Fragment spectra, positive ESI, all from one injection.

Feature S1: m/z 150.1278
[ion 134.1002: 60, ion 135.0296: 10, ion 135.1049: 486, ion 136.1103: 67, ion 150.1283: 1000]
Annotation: Ion formula C10H16N+; adduct and structure open. Eluted at 8.9 min.

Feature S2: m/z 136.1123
[ion 120.0807: 63 <C8H10N+>, ion 121.0899: 305, ion 122.0890: 99, ion 134.0936: 94, ion 136.1121: 1000 <precursor>]
Annotation: Ion formula C9H14N+; adduct and structure open. Eluted at 7.6 min.

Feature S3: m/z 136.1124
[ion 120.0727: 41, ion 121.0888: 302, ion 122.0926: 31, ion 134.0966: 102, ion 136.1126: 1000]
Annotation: Ion formula C9H14N+; adduct and structure open. Eluted at 8.5 min.

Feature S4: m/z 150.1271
[ion 120.0811: 64 <C8H10N+>, ion 134.0842: 55, ion 135.1048: 867, ion 136.1069: 85, ion 150.1273: 1000 <precursor>]
Annotation: Ion formula C10H16N+; adduct and structure open. Eluted at 9.7 min.

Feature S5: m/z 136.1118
[ion 120.0815: 117 <C8H10N+>, ion 121.0880: 312, ion 122.0898: 50, ion 134.0968: 72, ion 136.1128: 1000 <precursor>]
Annotation: Ion formula C9H14N+; adduct and structure open. Class: Pyridines and derivatives. Eluted at 7.9 min.

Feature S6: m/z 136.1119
[ion 120.0816: 75 <C8H10N+>, ion 121.0883: 448, ion 134.0936: 56, ion 136.1125: 1000 <precursor>]
Annotation: Ion formula C9H14N+; adduct and structure open. Eluted at 6.7 min.

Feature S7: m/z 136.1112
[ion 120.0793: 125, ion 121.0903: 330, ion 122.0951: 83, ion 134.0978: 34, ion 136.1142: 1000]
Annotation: Ion formula C9H14N+; adduct and structure open. Eluted at 5.8 min.

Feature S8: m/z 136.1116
[ion 120.0804: 62 <C8H10N+>, ion 121.0885: 278, ion 134.1010: 42, ion 136.1115: 1000 <precursor>]
Annotation: Ion formula C9H14N+; adduct and structure open. Eluted at 8.6 min.

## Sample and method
Mass spectrometer: micrOTOF-Q II
This injection: run type: blank
Project: Tomato Plant 3D Swabs with controls
Keywords: plants, microbiome, soil
Accession: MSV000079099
